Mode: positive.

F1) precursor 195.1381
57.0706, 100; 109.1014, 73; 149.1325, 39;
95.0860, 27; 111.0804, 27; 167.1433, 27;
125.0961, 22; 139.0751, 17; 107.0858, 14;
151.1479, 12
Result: The ion is C12H19O2+. Retention 244 s.
Fragment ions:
  m/z 57.0706 C4H9+
  m/z 95.0860 C7H11+
  m/z 107.0858 C8H11+
  m/z 109.1014 C8H13+
  m/z 111.0804 C7H11O+
  m/z 125.0961 C8H13O+
  m/z 139.0751 C8H11O2+
  m/z 149.1325 C11H17+
  m/z 151.1479 C11H19+
  m/z 167.1433 C11H19O+

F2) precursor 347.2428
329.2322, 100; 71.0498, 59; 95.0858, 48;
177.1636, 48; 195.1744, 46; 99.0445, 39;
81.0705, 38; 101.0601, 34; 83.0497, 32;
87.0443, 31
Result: The ion is C18H35O6+. Retention 253 s.
Fragment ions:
  m/z 71.0498 C4H7O+
  m/z 81.0705 C6H9+
  m/z 83.0497 C5H7O+
  m/z 87.0443 C4H7O2+
  m/z 95.0858 C7H11+
  m/z 99.0445 C5H7O2+
  m/z 101.0601 C5H9O2+
  m/z 177.1636 C13H21+
  m/z 195.1744 C13H23O+
  m/z 329.2322 C18H33O5+

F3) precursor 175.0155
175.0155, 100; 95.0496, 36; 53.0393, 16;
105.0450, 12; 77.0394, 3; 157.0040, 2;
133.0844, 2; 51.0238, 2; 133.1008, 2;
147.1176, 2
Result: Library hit: Phenylphosphoric acid; C6H7O4P; [M+H]+; O=P(O)(O)Oc1ccccc1. Isomers are not excluded. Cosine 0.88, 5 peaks. Retention 253 s.
Fragment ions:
  m/z 53.0393 C4H5+
  m/z 77.0394 C6H5+ phenyl
  m/z 95.0496 C6H7O+ (piece *Oc1ccccc1)
  m/z 175.0155 C6H8O4P+ (precursor)

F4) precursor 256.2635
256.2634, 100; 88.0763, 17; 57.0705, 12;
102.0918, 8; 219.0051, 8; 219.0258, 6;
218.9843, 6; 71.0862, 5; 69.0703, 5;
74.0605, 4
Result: Likely formula C16H33NO ([M+H]+, ion C16H34NO+). Retention 253 s.
Structure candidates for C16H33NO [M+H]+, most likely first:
  Palmitamide, CCCCCCCCCCCCCCCC(N)=O, p=0.13
  4-Dodecylmorpholine, CCCCCCCCCCCCN1CCOCC1, p=0.03
  none of these, p=0.84
Fragment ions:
  m/z 57.0705 C4H9+
  m/z 69.0703 C5H9+
  m/z 71.0862 C5H11+
  m/z 74.0605 C3H8NO+
  m/z 88.0763 C4H10NO+
  m/z 102.0918 C5H12NO+
  m/z 256.2634 C16H34NO+ (precursor)

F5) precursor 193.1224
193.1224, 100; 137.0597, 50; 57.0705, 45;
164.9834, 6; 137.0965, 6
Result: Likely formula C12H16O2 ([M+H]+, ion C12H17O2+). Retention 255 s.
Fragment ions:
  m/z 57.0705 C4H9+
  m/z 137.0597 C8H9O2+
  m/z 137.0965 C9H13O+
  m/z 193.1224 C12H17O2+ (precursor)

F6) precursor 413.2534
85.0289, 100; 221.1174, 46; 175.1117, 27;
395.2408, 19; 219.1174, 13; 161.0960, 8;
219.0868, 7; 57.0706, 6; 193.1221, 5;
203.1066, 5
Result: Best ion formula, uncertain: C22H37O7+. Retention 255 s.
Fragment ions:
  m/z 57.0706 C4H9+
  m/z 85.0289 C4H5O2+
  m/z 161.0960 C11H13O+
  m/z 175.1117 C12H15O+
  m/z 193.1221 C12H17O2+
  m/z 203.1066 C13H15O2+
  m/z 219.0868 C9H15O6+
  m/z 219.1174 C17H15+
  m/z 221.1174 C13H17O3+

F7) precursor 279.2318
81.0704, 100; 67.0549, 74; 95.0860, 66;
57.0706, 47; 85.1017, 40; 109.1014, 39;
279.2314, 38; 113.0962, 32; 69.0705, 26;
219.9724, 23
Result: The ion is C18H31O2+. Class: Fatty Acyls. Retention 264 s.
Fragment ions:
  m/z 57.0706 C4H9+
  m/z 67.0549 C5H7+
  m/z 69.0705 C5H9+
  m/z 81.0704 C6H9+
  m/z 85.1017 C6H13+
  m/z 95.0860 C7H11+
  m/z 109.1014 C8H13+
  m/z 113.0962 C7H13O+
  m/z 279.2314 C18H31O2+ (precursor)

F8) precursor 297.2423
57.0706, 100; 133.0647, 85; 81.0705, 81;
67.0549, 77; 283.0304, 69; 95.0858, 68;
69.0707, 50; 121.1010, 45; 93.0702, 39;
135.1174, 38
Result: The ion is C18H33O3+. Retention 265 s.
Fragment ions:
  m/z 57.0706 C4H9+
  m/z 67.0549 C5H7+
  m/z 69.0707 C5H9+
  m/z 81.0705 C6H9+
  m/z 93.0702 C7H9+
  m/z 95.0858 C7H11+
  m/z 121.1010 C9H13+
  m/z 133.0647 C9H9O+
  m/z 135.1174 C10H15+

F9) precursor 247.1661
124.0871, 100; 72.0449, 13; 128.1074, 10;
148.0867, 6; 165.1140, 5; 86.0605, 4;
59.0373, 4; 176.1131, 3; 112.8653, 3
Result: The ion is C12H19N6+. Retention 271 s.
Fragment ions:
  m/z 124.0871 C6H10N3+
  m/z 148.0867 C8H10N3+
  m/z 165.1140 C8H13N4+

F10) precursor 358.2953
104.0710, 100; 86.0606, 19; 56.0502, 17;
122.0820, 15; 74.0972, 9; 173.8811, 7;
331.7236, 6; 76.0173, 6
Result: The ion is C20H40NO4+. Retention 272 s.
Fragment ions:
  m/z 56.0502 C3H6N+
  m/z 74.0972 C4H12N+
  m/z 86.0606 C4H8NO+
  m/z 104.0710 C4H10NO2+
  m/z 122.0820 C4H12NO3+

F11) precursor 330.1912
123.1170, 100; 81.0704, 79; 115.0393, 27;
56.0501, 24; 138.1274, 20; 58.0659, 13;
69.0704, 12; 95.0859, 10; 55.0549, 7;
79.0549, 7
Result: Likely formula C16H27NO6 ([M+H]+, ion C16H28NO6+). Retention 273 s.
Fragment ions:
  m/z 55.0549 C4H7+
  m/z 56.0501 C3H6N+
  m/z 58.0659 C3H8N+
  m/z 69.0704 C5H9+
  m/z 79.0549 C6H7+
  m/z 81.0704 C6H9+
  m/z 95.0859 C7H11+
  m/z 115.0393 C5H7O3+
  m/z 123.1170 C9H15+
  m/z 138.1274 C9H16N+

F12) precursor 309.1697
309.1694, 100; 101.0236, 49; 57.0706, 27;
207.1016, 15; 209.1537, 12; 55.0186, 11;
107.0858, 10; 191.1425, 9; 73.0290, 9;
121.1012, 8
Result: The ion is C17H25O5+. Retention 273 s.
Fragment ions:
  m/z 55.0186 C3H3O+
  m/z 57.0706 C4H9+
  m/z 73.0290 C3H5O2+
  m/z 101.0236 C4H5O3+
  m/z 107.0858 C8H11+
  m/z 121.1012 C9H13+
  m/z 191.1425 C13H19O+
  m/z 207.1016 C12H15O3+
  m/z 209.1537 C13H21O2+
  m/z 309.1694 C17H25O5+ (precursor)

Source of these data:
Species: Escherichia coli
MS platform: Q Exactive HF
Extract: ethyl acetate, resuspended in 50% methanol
Genotype: wild type
Treatment: no protein control
Strain: BW25113
Material: cell extract
Project: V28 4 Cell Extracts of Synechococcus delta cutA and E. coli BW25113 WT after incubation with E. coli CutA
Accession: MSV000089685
